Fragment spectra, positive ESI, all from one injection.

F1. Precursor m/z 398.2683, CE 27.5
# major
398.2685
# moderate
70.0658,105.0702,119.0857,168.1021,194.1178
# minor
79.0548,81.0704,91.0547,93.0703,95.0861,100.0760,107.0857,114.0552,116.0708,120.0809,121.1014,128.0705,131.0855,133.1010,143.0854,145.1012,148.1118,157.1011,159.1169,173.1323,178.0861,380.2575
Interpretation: The ion is C25H36NO3+. Estimated probability 0.99.
Assigned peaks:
- 70.0658 C4H8N+
- 79.0548 C6H7+
- 81.0704 C6H9+
- 91.0547 C7H7+
- 93.0703 C7H9+
- 95.0861 C7H11+
- 100.0760 C5H10NO+
- 105.0702 C8H9+
- 107.0857 C8H11+
- 114.0552 C5H8NO2+
- 116.0708 C5H10NO2+
- 119.0857 C9H11+
- 120.0809 C8H10N+
- 121.1014 C9H13+
- 128.0705 C6H10NO2+
- 131.0855 C10H11+
- 133.1010 C10H13+
- 143.0854 C11H11+
- 145.1012 C11H13+
- 148.1118 C10H14N+
- 157.1011 C12H13+
- 159.1169 C12H15+
- 168.1021 C9H14NO2+
- 173.1323 C13H17+
- 178.0861 C10H12NO2+
- 194.1178 C11H16NO2+
- 398.2685 precursor

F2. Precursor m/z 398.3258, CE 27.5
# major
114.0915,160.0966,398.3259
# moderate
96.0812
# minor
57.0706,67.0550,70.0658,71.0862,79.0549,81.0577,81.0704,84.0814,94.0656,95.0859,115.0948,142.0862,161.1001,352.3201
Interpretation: The ion is C23H44NO4+. Likely class: Carboxylic acids and derivatives. Estimated probability 1.00.
Assigned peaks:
- 57.0706 C4H9+
- 71.0862 C5H11+
- 96.0812 C6H10N+
- 114.0915 C6H12NO+
- 142.0862 C7H12NO2+
- 160.0966 C7H14NO3+
- 398.3259 precursor

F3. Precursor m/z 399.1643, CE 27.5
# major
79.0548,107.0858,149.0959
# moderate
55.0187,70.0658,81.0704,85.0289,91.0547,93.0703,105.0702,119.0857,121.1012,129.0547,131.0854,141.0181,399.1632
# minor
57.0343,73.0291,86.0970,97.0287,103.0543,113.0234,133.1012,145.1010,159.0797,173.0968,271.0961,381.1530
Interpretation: Best formula C19H26O9 as [M+H]+; not identified further.
Assigned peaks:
- 55.0187 C3H3O+
- 57.0343 C3H5O+
- 73.0291 C3H5O2+
- 79.0548 C6H7+
- 81.0704 C6H9+
- 85.0289 C4H5O2+
- 91.0547 C7H7+
- 93.0703 C7H9+
- 97.0287 C5H5O2+
- 103.0543 C8H7+
- 105.0702 C8H9+
- 107.0858 C8H11+
- 113.0234 C5H5O3+
- 119.0857 C9H11+
- 121.1012 C9H13+
- 129.0547 C6H9O3+
- 131.0854 C10H11+
- 133.1012 C10H13+
- 141.0181 C6H5O4+
- 145.1010 C11H13+
- 149.0959 C10H13O+
- 159.0797 C11H11O+
- 173.0968 C12H13O+
- 271.0961 C16H15O4+
- 399.1632 precursor

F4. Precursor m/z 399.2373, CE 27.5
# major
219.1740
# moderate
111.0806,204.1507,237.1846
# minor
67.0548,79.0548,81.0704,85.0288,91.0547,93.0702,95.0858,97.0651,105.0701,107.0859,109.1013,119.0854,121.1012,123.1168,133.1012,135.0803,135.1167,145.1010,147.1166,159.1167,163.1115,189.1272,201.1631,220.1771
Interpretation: Ion C21H35O7+, likely [M+H]+ of C21H34O7; structure open. Likely class: Prenol lipids. Estimated probability 0.96.
Assigned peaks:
- 81.0704 C6H9+
- 85.0288 C4H5O2+
- 93.0702 C7H9+
- 95.0858 C7H11+
- 97.0651 C6H9O+
- 105.0701 C8H9+
- 107.0859 C8H11+
- 109.1013 C8H13+
- 111.0806 C7H11O+
- 119.0854 C9H11+
- 121.1012 C9H13+
- 133.1012 C10H13+
- 135.0803 C9H11O+
- 135.1167 C10H15+
- 145.1010 C11H13+
- 147.1166 C11H15+
- 163.1115 C11H15O+
- 189.1272 C13H17O+
- 201.1631 C15H21+
- 204.1507 C14H20O+•
- 219.1740 C15H23O+
- 237.1846 C15H25O2+

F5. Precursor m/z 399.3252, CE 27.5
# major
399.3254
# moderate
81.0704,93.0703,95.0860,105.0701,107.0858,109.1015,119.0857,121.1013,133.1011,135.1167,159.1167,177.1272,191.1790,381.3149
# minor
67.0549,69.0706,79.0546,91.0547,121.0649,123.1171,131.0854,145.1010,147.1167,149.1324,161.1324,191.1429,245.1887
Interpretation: The ion is C27H43O2+. Estimated probability 1.00.
Assigned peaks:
- 67.0549 C5H7+
- 69.0706 C5H9+
- 79.0546 C6H7+
- 81.0704 C6H9+
- 91.0547 C7H7+
- 93.0703 C7H9+
- 95.0860 C7H11+
- 105.0701 C8H9+
- 107.0858 C8H11+
- 109.1015 C8H13+
- 119.0857 C9H11+
- 121.0649 C8H9O+
- 121.1013 C9H13+
- 123.1171 C9H15+
- 131.0854 C10H11+
- 133.1011 C10H13+
- 135.1167 C10H15+
- 145.1010 C11H13+
- 147.1167 C11H15+
- 149.1324 C11H17+
- 159.1167 C12H15+
- 161.1324 C12H17+
- 177.1272 C12H17O+
- 191.1429 C13H19O+
- 191.1790 C14H23+
- 381.3149 C27H41O+
- 399.3254 precursor

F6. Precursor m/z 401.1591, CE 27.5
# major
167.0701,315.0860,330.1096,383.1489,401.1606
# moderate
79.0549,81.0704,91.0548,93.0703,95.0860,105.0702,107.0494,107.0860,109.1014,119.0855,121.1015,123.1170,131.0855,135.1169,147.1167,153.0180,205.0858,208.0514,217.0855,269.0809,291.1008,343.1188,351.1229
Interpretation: The ion is C22H25O7+. Estimated probability 1.00.
Assigned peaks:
- 79.0549 C6H7+
- 81.0704 C6H9+
- 91.0548 C7H7+
- 93.0703 C7H9+
- 95.0860 C7H11+
- 105.0702 C8H9+
- 107.0494 C7H7O+
- 107.0860 C8H11+
- 109.1014 C8H13+
- 119.0855 C9H11+
- 121.1015 C9H13+
- 123.1170 C9H15+
- 131.0855 C10H11+
- 135.1169 C10H15+
- 147.1167 C11H15+
- 153.0180 C7H5O4+
- 167.0701 C9H11O3+
- 205.0858 C12H13O3+
- 208.0514 C14H8O2+•
- 217.0855 C13H13O3+
- 269.0809 C16H13O4+
- 315.0860 C17H15O6+
- 330.1096 C18H18O6+•
- 343.1188 C19H19O6+
- 351.1229 C21H19O5+
- 383.1489 C22H23O6+
- 401.1606 precursor

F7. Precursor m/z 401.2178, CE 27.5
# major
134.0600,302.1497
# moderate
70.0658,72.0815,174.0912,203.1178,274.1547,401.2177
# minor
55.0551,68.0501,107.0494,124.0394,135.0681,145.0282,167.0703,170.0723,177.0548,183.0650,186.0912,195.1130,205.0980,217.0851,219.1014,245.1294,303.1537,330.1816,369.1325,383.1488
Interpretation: No annotation.

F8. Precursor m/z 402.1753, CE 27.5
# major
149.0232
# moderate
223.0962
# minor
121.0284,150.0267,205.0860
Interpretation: Ion C18H28NO9+, likely [M+NH4]+ of C18H24O9; structure open. Likely class: Organooxygen compounds. Estimated probability 1.00.
Assigned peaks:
- 149.0232 C8H5O3+
- 223.0962 C12H15O4+
Candidates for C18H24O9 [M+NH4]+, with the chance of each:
- CCCCOC(=O)c1ccccc1C(=O)OC1OC(CO)C(O)C(O)C1O (in silico) (0.20)
- CCCCC1(O)OC(=O)c2cccc(OC3OC(CO)C(O)C(O)C3O)c21 (0.05)
- none of these (0.75)

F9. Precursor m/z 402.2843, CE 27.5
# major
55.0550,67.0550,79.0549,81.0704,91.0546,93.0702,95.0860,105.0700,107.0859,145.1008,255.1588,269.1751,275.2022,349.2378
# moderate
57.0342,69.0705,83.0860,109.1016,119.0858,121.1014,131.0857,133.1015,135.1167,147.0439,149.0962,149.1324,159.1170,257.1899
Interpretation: Ion C21H40NO6+, likely [M+NH4]+ of C21H36O6; structure open. Estimated probability 0.99.
Assigned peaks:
- 55.0550 C4H7+
- 57.0342 C3H5O+
- 67.0550 C5H7+
- 69.0705 C5H9+
- 79.0549 C6H7+
- 81.0704 C6H9+
- 83.0860 C6H11+
- 91.0546 C7H7+
- 93.0702 C7H9+
- 95.0860 C7H11+
- 105.0700 C8H9+
- 107.0859 C8H11+
- 109.1016 C8H13+
- 119.0858 C9H11+
- 121.1014 C9H13+
- 131.0857 C10H11+
- 133.1015 C10H13+
- 135.1167 C10H15+
- 145.1008 C11H13+
- 147.0439 C9H7O2+
- 149.0962 C10H13O+
- 149.1324 C11H17+
- 159.1170 C12H15+
- 255.1588 C14H23O4+
- 257.1899 C18H25O+
- 269.1751 C15H25O4+
- 349.2378 C21H33O4+

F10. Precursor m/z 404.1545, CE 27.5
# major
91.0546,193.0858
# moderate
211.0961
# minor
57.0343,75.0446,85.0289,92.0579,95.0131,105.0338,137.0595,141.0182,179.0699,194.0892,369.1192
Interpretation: Ion C17H26NO10+, likely [M+NH4]+ of C17H22O10; structure open. Likely class: Organooxygen compounds. Estimated probability 0.99.
Assigned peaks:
- 91.0546 C7H7+
- 105.0338 C7H5O+
- 137.0595 C8H9O2+
- 141.0182 C6H5O4+
- 193.0858 C11H13O3+
- 211.0961 C11H15O4+
Candidates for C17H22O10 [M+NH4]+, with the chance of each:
- O=C(Cc1ccccc1)OCC(CO)OC1OC(C(=O)O)C(O)C(O)C1O (in silico) (0.07)
- O=C(Cc1ccccc1)OCC(O)COC1OC(C(=O)O)C(O)C(O)C1O (in silico) (0.04)
- none of these (0.89)

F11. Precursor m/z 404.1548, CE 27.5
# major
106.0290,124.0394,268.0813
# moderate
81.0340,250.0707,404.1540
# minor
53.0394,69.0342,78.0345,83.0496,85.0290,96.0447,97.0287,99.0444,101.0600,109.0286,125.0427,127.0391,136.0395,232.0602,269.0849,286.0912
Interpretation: Ion C17H26NO10+, likely [M+H]+ of C17H25NO10; structure open. Estimated probability 0.96.
Assigned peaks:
- 69.0342 C4H5O+
- 78.0345 C5H4N+
- 81.0340 C5H5O+
- 85.0290 C4H5O2+
- 96.0447 C5H6NO+
- 97.0287 C5H5O2+
- 101.0600 C5H9O2+
- 106.0290 C6H4NO+
- 109.0286 C6H5O2+
- 124.0394 C6H6NO2+
- 127.0391 C6H7O3+
- 268.0813 C12H14NO6+
- 404.1540 precursor

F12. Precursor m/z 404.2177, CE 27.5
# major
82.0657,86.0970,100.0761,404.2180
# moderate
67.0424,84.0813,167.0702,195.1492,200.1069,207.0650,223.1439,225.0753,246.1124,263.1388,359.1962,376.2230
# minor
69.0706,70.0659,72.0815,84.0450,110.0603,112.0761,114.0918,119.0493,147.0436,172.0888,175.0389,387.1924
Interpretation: Ion C21H30N3O5+, likely [M+H]+ of C21H29N3O5; structure open. Estimated probability 0.83.
Assigned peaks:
- 69.0706 C5H9+
- 70.0659 C4H8N+
- 72.0815 C4H10N+
- 82.0657 C5H8N+
- 84.0450 C4H6NO+
- 84.0813 C5H10N+
- 86.0970 C5H12N+
- 100.0761 C5H10NO+
- 110.0603 C6H8NO+
- 112.0761 C6H10NO+
- 114.0918 C6H12NO+
- 119.0493 C8H7O+
- 147.0436 C9H7O2+
- 167.0702 C9H11O3+
- 175.0389 C10H7O3+
- 195.1492 C11H19N2O+
- 200.1069 C13H14NO+
- 207.0650 C11H11O4+
- 223.1439 C12H19N2O2+
- 225.0753 C11H13O5+
- 246.1124 C14H16NO3+
- 263.1388 C14H19N2O3+
- 359.1962 C20H27N2O4+
- 376.2230 C20H30N3O4+
- 387.1924 C21H27N2O5+
- 404.2180 precursor

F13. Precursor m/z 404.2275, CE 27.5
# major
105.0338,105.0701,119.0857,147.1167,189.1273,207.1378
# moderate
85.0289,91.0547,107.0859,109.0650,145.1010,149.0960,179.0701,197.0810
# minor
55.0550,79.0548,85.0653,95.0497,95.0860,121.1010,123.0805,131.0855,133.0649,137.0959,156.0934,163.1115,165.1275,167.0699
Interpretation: Ion C19H34NO8+, likely [M+NH4]+ of C19H30O8; structure open. Estimated probability 0.99.
Assigned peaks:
- 55.0550 C4H7+
- 79.0548 C6H7+
- 85.0289 C4H5O2+
- 85.0653 C5H9O+
- 91.0547 C7H7+
- 95.0860 C7H11+
- 105.0338 C7H5O+
- 105.0701 C8H9+
- 107.0859 C8H11+
- 109.0650 C7H9O+
- 119.0857 C9H11+
- 121.1010 C9H13+
- 123.0805 C8H11O+
- 131.0855 C10H11+
- 133.0649 C9H9O+
- 137.0959 C9H13O+
- 145.1010 C11H13+
- 147.1167 C11H15+
- 149.0960 C10H13O+
- 163.1115 C11H15O+
- 165.1275 C11H17O+
- 167.0699 C9H11O3+
- 179.0701 C10H11O3+
- 189.1273 C13H17O+
- 197.0810 C10H13O4+
- 207.1378 C13H19O2+

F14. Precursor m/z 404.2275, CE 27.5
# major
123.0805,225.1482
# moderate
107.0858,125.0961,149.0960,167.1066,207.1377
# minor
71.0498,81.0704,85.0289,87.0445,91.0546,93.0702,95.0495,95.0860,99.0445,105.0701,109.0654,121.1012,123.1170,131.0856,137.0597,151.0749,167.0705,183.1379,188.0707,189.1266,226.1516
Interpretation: Ion C19H34NO8+, likely [M+NH4]+ of C19H30O8; structure open. Estimated probability 0.99.
Assigned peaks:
- 85.0289 C4H5O2+
- 87.0445 C4H7O2+
- 91.0546 C7H7+
- 93.0702 C7H9+
- 95.0495 C6H7O+
- 95.0860 C7H11+
- 99.0445 C5H7O2+
- 105.0701 C8H9+
- 107.0858 C8H11+
- 109.0654 C7H9O+
- 121.1012 C9H13+
- 123.0805 C8H11O+
- 123.1170 C9H15+
- 125.0961 C8H13O+
- 149.0960 C10H13O+
- 151.0749 C9H11O2+
- 167.0705 C9H11O3+
- 167.1066 C10H15O2+
- 188.0707 C11H10NO2+
- 207.1377 C13H19O2+
- 225.1482 C13H21O3+

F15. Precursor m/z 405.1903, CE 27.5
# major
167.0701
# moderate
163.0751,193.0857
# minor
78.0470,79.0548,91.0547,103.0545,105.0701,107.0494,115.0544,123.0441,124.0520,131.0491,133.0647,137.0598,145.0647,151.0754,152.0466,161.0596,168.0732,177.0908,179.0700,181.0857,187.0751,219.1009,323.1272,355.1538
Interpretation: The ion is C22H29O7+. Estimated probability 1.00.
Assigned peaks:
- 79.0548 C6H7+
- 103.0545 C8H7+
- 105.0701 C8H9+
- 107.0494 C7H7O+
- 123.0441 C7H7O2+
- 131.0491 C9H7O+
- 133.0647 C9H9O+
- 137.0598 C8H9O2+
- 161.0596 C10H9O2+
- 163.0751 C10H11O2+
- 167.0701 C9H11O3+
- 181.0857 C10H13O3+
- 193.0857 C11H13O3+
- 355.1538 C21H23O5+

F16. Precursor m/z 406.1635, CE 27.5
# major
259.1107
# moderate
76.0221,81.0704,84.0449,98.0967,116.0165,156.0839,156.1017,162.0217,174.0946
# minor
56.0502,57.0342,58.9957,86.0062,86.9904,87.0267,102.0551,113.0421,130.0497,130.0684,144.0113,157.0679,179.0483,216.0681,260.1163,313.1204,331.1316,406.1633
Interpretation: Ion C16H28N3O7S+, likely [M+H]+ of C16H27N3O7S; structure open. Likely class: Carboxylic acids and derivatives. Estimated probability 0.93.
Assigned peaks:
- 56.0502 C3H6N+
- 57.0342 C3H5O+
- 58.9957 C2H3S+
- 76.0221 C2H6NS+
- 81.0704 C6H9+
- 84.0449 C4H6NO+
- 86.9904 C3H3OS+
- 87.0267 C4H7S+
- 98.0967 C6H12N+
- 102.0551 C4H8NO2+
- 113.0421 C6H9S+
- 116.0165 C4H6NOS+
- 130.0497 C5H8NO3+
- 144.0113 C5H6NO2S+
- 156.0839 C8H14NS+
- 156.1017 C8H14NO2+
- 157.0679 C8H13OS+
- 162.0217 C5H8NO3S+
- 174.0946 C8H16NOS+
- 179.0483 C5H11N2O3S+
- 259.1107 C11H19N2O3S+
- 331.1316 C14H23N2O5S+
- 406.1633 precursor
Candidates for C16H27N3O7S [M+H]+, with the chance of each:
- CCCC(CC=O)SCC(NC(=O)CCC(N)C(=O)O)C(=O)NCC(=O)O (0.30)
- none of these (0.70)

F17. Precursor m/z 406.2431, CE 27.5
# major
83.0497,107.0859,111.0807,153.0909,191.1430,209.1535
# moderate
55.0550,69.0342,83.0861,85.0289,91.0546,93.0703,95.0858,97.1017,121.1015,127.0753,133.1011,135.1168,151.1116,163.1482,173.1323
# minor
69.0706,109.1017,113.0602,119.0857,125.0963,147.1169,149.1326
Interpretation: Ion C19H36NO8+, likely [M+NH4]+ of C19H32O8; structure open. Estimated probability 0.98.
Assigned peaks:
- 55.0550 C4H7+
- 69.0342 C4H5O+
- 69.0706 C5H9+
- 83.0497 C5H7O+
- 83.0861 C6H11+
- 85.0289 C4H5O2+
- 91.0546 C7H7+
- 93.0703 C7H9+
- 95.0858 C7H11+
- 97.1017 C7H13+
- 107.0859 C8H11+
- 109.1017 C8H13+
- 111.0807 C7H11O+
- 113.0602 C6H9O2+
- 119.0857 C9H11+
- 121.1015 C9H13+
- 125.0963 C8H13O+
- 127.0753 C7H11O2+
- 133.1011 C10H13+
- 135.1168 C10H15+
- 147.1169 C11H15+
- 149.1326 C11H17+
- 151.1116 C10H15O+
- 153.0909 C9H13O2+
- 163.1482 C12H19+
- 173.1323 C13H17+
- 191.1430 C13H19O+
- 209.1535 C13H21O2+

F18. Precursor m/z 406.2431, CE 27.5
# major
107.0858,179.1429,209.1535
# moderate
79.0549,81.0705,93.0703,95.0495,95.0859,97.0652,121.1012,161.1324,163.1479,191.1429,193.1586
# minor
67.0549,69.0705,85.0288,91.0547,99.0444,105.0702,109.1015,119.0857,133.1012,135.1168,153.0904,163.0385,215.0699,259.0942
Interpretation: Ion C19H36NO8+, likely [M+NH4]+ of C19H32O8; structure open. Estimated probability 0.99.
Assigned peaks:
- 67.0549 C5H7+
- 69.0705 C5H9+
- 79.0549 C6H7+
- 81.0705 C6H9+
- 85.0288 C4H5O2+
- 91.0547 C7H7+
- 93.0703 C7H9+
- 95.0495 C6H7O+
- 95.0859 C7H11+
- 97.0652 C6H9O+
- 99.0444 C5H7O2+
- 105.0702 C8H9+
- 107.0858 C8H11+
- 109.1015 C8H13+
- 119.0857 C9H11+
- 121.1012 C9H13+
- 133.1012 C10H13+
- 135.1168 C10H15+
- 153.0904 C9H13O2+
- 161.1324 C12H17+
- 163.0385 C9H7O3+
- 163.1479 C12H19+
- 179.1429 C12H19O+
- 191.1429 C13H19O+
- 193.1586 C13H21O+
- 209.1535 C13H21O2+
- 215.0699 C13H11O3+

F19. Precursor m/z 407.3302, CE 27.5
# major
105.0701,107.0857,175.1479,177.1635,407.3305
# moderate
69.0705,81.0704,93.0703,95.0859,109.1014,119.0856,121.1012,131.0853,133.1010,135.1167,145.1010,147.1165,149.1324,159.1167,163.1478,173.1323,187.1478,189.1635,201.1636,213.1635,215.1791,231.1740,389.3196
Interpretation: The ion is C29H43O+. Estimated probability 0.96.
Assigned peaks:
- 69.0705 C5H9+
- 81.0704 C6H9+
- 93.0703 C7H9+
- 95.0859 C7H11+
- 105.0701 C8H9+
- 107.0857 C8H11+
- 109.1014 C8H13+
- 119.0856 C9H11+
- 121.1012 C9H13+
- 131.0853 C10H11+
- 133.1010 C10H13+
- 135.1167 C10H15+
- 145.1010 C11H13+
- 147.1165 C11H15+
- 149.1324 C11H17+
- 159.1167 C12H15+
- 163.1478 C12H19+
- 173.1323 C13H17+
- 175.1479 C13H19+
- 177.1635 C13H21+
- 187.1478 C14H19+
- 189.1635 C14H21+
- 201.1636 C15H21+
- 213.1635 C16H21+
- 215.1791 C16H23+
- 231.1740 C16H23O+
- 389.3196 C29H41+
- 407.3305 precursor

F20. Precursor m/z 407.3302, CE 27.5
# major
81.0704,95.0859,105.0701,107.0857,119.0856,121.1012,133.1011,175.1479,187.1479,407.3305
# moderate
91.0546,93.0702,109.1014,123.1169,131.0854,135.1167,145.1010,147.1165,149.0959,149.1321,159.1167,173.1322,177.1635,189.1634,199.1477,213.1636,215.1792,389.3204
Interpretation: The ion is C29H43O+. Estimated probability 0.95.
Assigned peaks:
- 81.0704 C6H9+
- 91.0546 C7H7+
- 93.0702 C7H9+
- 95.0859 C7H11+
- 105.0701 C8H9+
- 107.0857 C8H11+
- 109.1014 C8H13+
- 119.0856 C9H11+
- 121.1012 C9H13+
- 123.1169 C9H15+
- 131.0854 C10H11+
- 133.1011 C10H13+
- 135.1167 C10H15+
- 145.1010 C11H13+
- 147.1165 C11H15+
- 149.0959 C10H13O+
- 149.1321 C11H17+
- 159.1167 C12H15+
- 173.1322 C13H17+
- 175.1479 C13H19+
- 177.1635 C13H21+
- 187.1479 C14H19+
- 189.1634 C14H21+
- 199.1477 C15H19+
- 213.1636 C16H21+
- 215.1792 C16H23+
- 389.3204 C29H41+
- 407.3305 precursor

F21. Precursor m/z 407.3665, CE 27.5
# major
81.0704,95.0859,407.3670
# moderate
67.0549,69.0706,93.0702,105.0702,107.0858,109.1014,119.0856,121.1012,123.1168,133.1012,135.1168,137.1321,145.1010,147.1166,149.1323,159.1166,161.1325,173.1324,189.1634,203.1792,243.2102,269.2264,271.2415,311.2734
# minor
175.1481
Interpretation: The ion is C30H47+. Estimated probability 0.97.
Assigned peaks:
- 67.0549 C5H7+
- 69.0706 C5H9+
- 81.0704 C6H9+
- 93.0702 C7H9+
- 95.0859 C7H11+
- 105.0702 C8H9+
- 107.0858 C8H11+
- 109.1014 C8H13+
- 119.0856 C9H11+
- 121.1012 C9H13+
- 123.1168 C9H15+
- 133.1012 C10H13+
- 135.1168 C10H15+
- 137.1321 C10H17+
- 145.1010 C11H13+
- 147.1166 C11H15+
- 149.1323 C11H17+
- 159.1166 C12H15+
- 161.1325 C12H17+
- 173.1324 C13H17+
- 175.1481 C13H19+
- 189.1634 C14H21+
- 203.1792 C15H23+
- 243.2102 C18H27+
- 269.2264 C20H29+
- 271.2415 C20H31+
- 311.2734 C23H35+
- 407.3670 precursor

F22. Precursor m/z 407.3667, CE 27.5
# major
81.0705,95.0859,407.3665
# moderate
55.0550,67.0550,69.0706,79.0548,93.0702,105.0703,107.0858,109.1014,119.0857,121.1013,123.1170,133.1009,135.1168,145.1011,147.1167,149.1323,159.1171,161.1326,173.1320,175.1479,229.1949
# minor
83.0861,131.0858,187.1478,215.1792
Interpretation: The ion is C30H47+. Estimated probability 0.97.
Assigned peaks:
- 55.0550 C4H7+
- 67.0550 C5H7+
- 69.0706 C5H9+
- 79.0548 C6H7+
- 81.0705 C6H9+
- 83.0861 C6H11+
- 93.0702 C7H9+
- 95.0859 C7H11+
- 105.0703 C8H9+
- 107.0858 C8H11+
- 109.1014 C8H13+
- 119.0857 C9H11+
- 121.1013 C9H13+
- 123.1170 C9H15+
- 131.0858 C10H11+
- 133.1009 C10H13+
- 135.1168 C10H15+
- 145.1011 C11H13+
- 147.1167 C11H15+
- 149.1323 C11H17+
- 159.1171 C12H15+
- 161.1326 C12H17+
- 173.1320 C13H17+
- 175.1479 C13H19+
- 187.1478 C14H19+
- 215.1792 C16H23+
- 229.1949 C17H25+
- 407.3665 precursor

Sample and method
Species named by the depositors: Ziziphus jujuba
MS platform: Q Exactive
Project: Reference metabolome of Ziziphus jujuba, several tissues, redundant spectra removed
